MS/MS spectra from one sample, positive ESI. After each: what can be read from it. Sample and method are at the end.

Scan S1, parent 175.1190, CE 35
strong (>30%): 70.0659 [C4H8N+ (C2H7N3O2 lost)] 116.0709 [C5H10NO2+ (CH5N3 lost)] 175.1191 [C6H15N4O2+ precursor] 60.0564
medium (5-30%): 130.0975 [C5H12N3O+ (CH3NO lost)] 158.0928 [C6H12N3O2+ (NH3 lost)] 112.0874 [C5H10N3+ (CH5NO2 lost)] 73.0064
weak (<5%): 72.0816 [C4H10N+ (C2H5N3O2 lost)]
Result: Level 2: Arginine | C6H14N4O2 | [M+H]+ | N=C(N)NCCCC(N)C(=O)O. RT = 788 s

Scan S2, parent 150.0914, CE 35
strong (>30%): 150.0916 [C9H12NO+ precursor]
medium (5-30%): 132.0810 [C9H10N+ (H2O lost)]
weak (<5%): 108.0813 [C7H10N+ (C2H2O lost)] 88.0400 124.0757 [C7H10NO+ (C2H2 lost)] 122.0969 [C8H12N+ (CO lost)]
Result: Ion C9H12NO+, likely [M+H]+ of C9H11NO; structure open. Estimated probability 0.82. RT = 1397 s

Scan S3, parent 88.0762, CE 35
strong (>30%): 88.0763 [C4H10NO+ precursor]
medium (5-30%): 70.0660 [C4H8N+ (H2O lost)]
weak (<5%): 68.0505
Result: Ion C4H10NO+, likely [M+H]+ of C4H9NO; structure open. Estimated probability 0.97. RT = 978 s.
Candidates, with the chance of each: 2-(1-Aziridinyl)ethanol, OCCN1CC1 as [M+H]+: 0.09 | Morpholine, C1COCCN1 as [M+H]+: 0.06 | Diethanolamine, OCCNCCO as [M+H-H2O]+: 0.05 | pyrrolidin-3-ol, OC1CCNC1 as [M+H]+: 0.04 | other: 0.76

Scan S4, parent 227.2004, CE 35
strong (>30%): 95.0861 [C7H11+ (C7H16O2 lost)] 109.1017 [C8H13+ (C6H14O2 lost)] 121.1016 [C9H13+ (C5H14O2 lost)] 151.1484 [C11H19+ (C3H8O2 lost)] 81.0706 [C6H9+ (C8H18O2 lost)] 107.0860 [C8H11+ (C6H16O2 lost)] 123.1170 [C9H15+ (C5H12O2 lost)] 135.1172 69.0706 [C5H9+ (C9H18O2 lost)]
medium (5-30%): 149.1329 [C11H17+ (C3H10O2 lost)]
Result: Ion C14H27O2+, likely [M+H]+ of C14H26O2; structure open. Estimated probability 0.94. RT = 1390 s

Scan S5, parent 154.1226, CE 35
strong (>30%): 154.1230 [C9H16NO+ precursor] 97.0653 [C6H9O+ (C3H7N lost)]
medium (5-30%): 96.0816 [C6H10N+ (C3H6O lost)] 95.0864 [C7H11+ (C2H5NO lost)] 137.0966 [C9H13O+ (NH3 lost)] 58.0660 [C3H8N+ (C6H8O lost)] 136.0763 112.1130 [C7H14N+ (C2H2O lost)] 136.1314 109.1018 [C8H13+ (CH3NO lost)]
Result: The ion is C9H16NO+. Estimated probability 0.95. RT = 1406 s

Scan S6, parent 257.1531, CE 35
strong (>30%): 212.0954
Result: Unknown. RT = 896 s

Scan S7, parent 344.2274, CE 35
strong (>30%): 89.0603 [C4H9O2+] 133.0861 [C6H13O3+]
weak (<5%): 172.0755
Result: Best structure, with high confidence: heptaethylene glycol, OCCOCCOCCOCCOCCOCCOCCO (C14H30O8, [M+NH4]+). Estimated probability 0.92. RT = 1476 s.
Candidates for C14H30O8 [M+NH4]+, with the chance of each: heptaethylene glycol, OCCOCCOCCOCCOCCOCCOCCO: 0.92 | other: 0.08

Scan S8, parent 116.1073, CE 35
strong (>30%): 58.0660 [C3H8N+ (C3H6O lost)] 72.0817 [C4H10N+ (C2H4O lost)]
medium (5-30%): 116.1077 [C6H14NO+ precursor] 99.0813 [C6H11O+ (NH3 lost)] 70.0659 [C4H8N+ (C2H6O lost)] 74.0973 [C4H12N+ (C2H2O lost)] 92.1028 81.0741 78.8991 75.9528
Result: The ion is C6H14NO+. Estimated probability 0.99. RT = 1406 s

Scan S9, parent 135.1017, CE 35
strong (>30%): 73.0653 [C4H9O+ (C2H6O2 lost)] 87.0561
medium (5-30%): 117.0668 89.0608 [C4H9O2+ (C2H6O lost)] 53.0639
Result: Ion C6H15O3+, likely [M+H]+ of C6H14O3; structure open. Estimated probability 0.92. RT = 1279 s.
Candidates for C6H14O3 [M+H]+, with the chance of each: 2-(2-Ethoxyethoxy)ethanol, CCOCCOCCO: 0.49 | other: 0.51

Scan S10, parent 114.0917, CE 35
strong (>30%): 114.0918 [C6H12NO+ precursor]
medium (5-30%): 79.0548 [C6H7+ (H2O + NH3 lost)] 96.0813 [C6H10N+ (H2O lost)]
weak (<5%): 69.0706 [C5H9+ (CH3NO lost)] 97.0650 [C6H9O+ (NH3 lost)] 100.1372 105.1188
Result: The ion is C6H12NO+. Estimated probability 1.00. RT = 1193 s

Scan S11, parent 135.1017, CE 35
strong (>30%): 73.0655 [C4H9O+ (C2H6O2 lost)]
medium (5-30%): 87.0559 117.0665 89.0606 [C4H9O2+ (C2H6O lost)] 61.9808
Result: Ion C6H15O3+, likely [M+H]+ of C6H14O3; structure open. Class: Organooxygen compounds. Estimated probability 0.93. RT = 1413 s.
Candidates for C6H14O3 [M+H]+, with the chance of each: 2-(2-Ethoxyethoxy)ethanol, CCOCCOCCO: 0.49 | other: 0.51

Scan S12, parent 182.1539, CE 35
strong (>30%): 182.1542 [C11H20NO+ precursor] 125.0964 [C8H13O+ (C3H7N lost)] 124.1123 [C8H14N+ (C3H6O lost)]
medium (5-30%): 123.0808 [C8H11O+ (C3H9N lost)] 164.1438 [C11H18N+ (H2O lost)] 107.0859 [C8H11+ (C3H9NO lost)] 122.0968 [C8H12N+ (C3H8O lost)] 121.1016 [C9H13+ (C2H7NO lost)] 123.1169 [C9H15+ (C2H5NO lost)] 98.0972 [C6H12N+ (C5H8O lost)]
Result: Ion C11H20NO+, likely [M+H]+ of C11H19NO; structure open. Estimated probability 0.86. RT = 1395 s

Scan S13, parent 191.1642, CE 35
strong (>30%): 59.0500 [C3H7O+ (C7H16O2 lost)] 101.0601 [C5H9O2+ (C5H14O lost)] 73.0656 [C4H9O+ (C6H14O2 lost)]
medium (5-30%): 150.0275 108.9049 162.8102 69.9388 166.0900 55.0478
Result: Ion C10H23O3+, likely [M+H]+ of C10H22O3; structure open. Estimated probability 0.91. RT = 1416 s.
Candidates for C10H22O3 [M+H]+, with the chance of each: 1-(1-butoxypropan-2-yloxy)propan-2-ol, CCCCOCC(C)OCC(C)O: 0.17 | 3-(3-butoxypropoxy)propan-1-ol, CCCCOCCCOCCCO (in silico): 0.03 | other: 0.80

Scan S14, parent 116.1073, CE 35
strong (>30%): 58.0659 [C3H8N+ (C3H6O lost)]
medium (5-30%): 72.0817 [C4H10N+ (C2H4O lost)] 70.0661 [C4H8N+ (C2H6O lost)] 87.0561 116.1079 [C6H14NO+ precursor] 99.0813 [C6H11O+ (NH3 lost)]
Result: The ion is C6H14NO+. Estimated probability 0.99. RT = 1427 s

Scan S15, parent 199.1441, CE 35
strong (>30%): 109.1016 [C8H13+ (C2H6N2O2 lost)] 173.1175 74.0972 [C4H12N+ (C6H7NO2 lost)] 155.1068 [C9H15O2+ (CH4N2 lost)]
medium (5-30%): 67.0550 [C5H7+ (C5H12N2O2 lost)] 124.0841 123.0809 [C8H11O+ (C2H8N2O lost)] 172.1330 [C9H18NO2+ (HCN lost)] 100.0763 [C5H10NO+ (C5H9NO lost)] 158.1542
Result: The ion is C10H19N2O2+. Estimated probability 0.96. RT = 1393 s

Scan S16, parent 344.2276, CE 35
strong (>30%): 89.0603 [C4H9O2+] 133.0862 [C6H13O3+]
medium (5-30%): 172.0761
weak (<5%): 98.9845 87.0450 [C4H7O2+] 140.8755
Result: Best structure, with high confidence: heptaethylene glycol, OCCOCCOCCOCCOCCOCCOCCO (C14H30O8, [M+NH4]+). Class: Organooxygen compounds. Estimated probability 0.92. RT = 1453 s.
Candidates for C14H30O8 [M+NH4]+, with the chance of each: heptaethylene glycol, OCCOCCOCCOCCOCCOCCOCCO: 0.92 | other: 0.08

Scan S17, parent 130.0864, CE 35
strong (>30%): 112.0762 [C6H10NO+ (H2O lost)] 88.0762 [C4H10NO+ (C2H2O lost)] 84.0818 [C5H10N+ (CH2O2 lost)] 113.0237 130.0870 [C6H12NO2+ precursor] 84.0449 [C4H6NO+ (C2H6O lost)] 128.0904 55.9641 53.0813 53.9224
Result: Ion C6H12NO2+, likely [M+H]+ of C6H11NO2; structure open. Estimated probability 0.92. RT = 1260 s

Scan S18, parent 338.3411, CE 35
strong (>30%): 83.0864 [C6H11+] 97.1019 [C7H13+] 121.1019 [C9H13+] 111.1173 [C8H15+] 81.0708 [C6H9+] 135.1171 [C10H15+] 69.0709 [C5H9+] 95.0865 [C7H11+] 107.0861 [C8H11+] 149.1340 [C11H17+ (C11H27NO lost)]
Result: Tentative: FA 22:1 amide (C22H43NO, [M+H]+). Double-bond position and branching are not determined. RT = 1404 s

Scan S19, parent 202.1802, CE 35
strong (>30%): 202.1804 [C11H24NO2+ precursor] 102.0919 [C5H12NO+ (C6H12O lost)]
medium (5-30%): 62.0608 [C2H8NO+ (C9H16O lost)]
weak (<5%): 123.1173 [C9H15+ (C2H9NO2 lost)] 146.1178 [C7H16NO2+ (C4H8 lost)] 84.0815 [C5H10N+ tetrahydropyridinium (piperidine type)]
Result: 4-Hydroxy-1-(2-hydroxyethyl)-2,2,6,6-tetramethylpiperidine, C11H23NO2, [M+H]+, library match (level 2). SMILES CC1(C)CC(O)CC(C)(C)N1CCO Isomers are not excluded. RT = 1397 s

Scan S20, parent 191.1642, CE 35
strong (>30%): 59.0500 [C3H7O+ (C7H16O2 lost)] 101.0603 [C5H9O2+ (C5H14O lost)]
medium (5-30%): 73.0655 [C4H9O+ (C6H14O2 lost)] 57.0708 [C4H9+ (C6H14O3 lost)] 150.0270 169.1249 145.1030
Result: Ion C10H23O3+, likely [M+H]+ of C10H22O3; structure open. Estimated probability 0.93. RT = 1439 s.
Candidates for C10H22O3 [M+H]+, with the chance of each: 1-(1-butoxypropan-2-yloxy)propan-2-ol, CCCCOCC(C)OCC(C)O: 0.17 | 3-(3-butoxypropoxy)propan-1-ol, CCCCOCCCOCCCO (in silico): 0.03 | other: 0.80

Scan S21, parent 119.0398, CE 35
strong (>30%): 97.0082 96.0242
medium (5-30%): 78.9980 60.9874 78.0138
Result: Unassigned. RT = 1386 s

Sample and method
Species: Mus musculus
Instrument: Thermo Q Exactive Orbitrap
Run details: material: primary NK cells from spleen; treatment: IL-2 and IL-15 stimulation
Title: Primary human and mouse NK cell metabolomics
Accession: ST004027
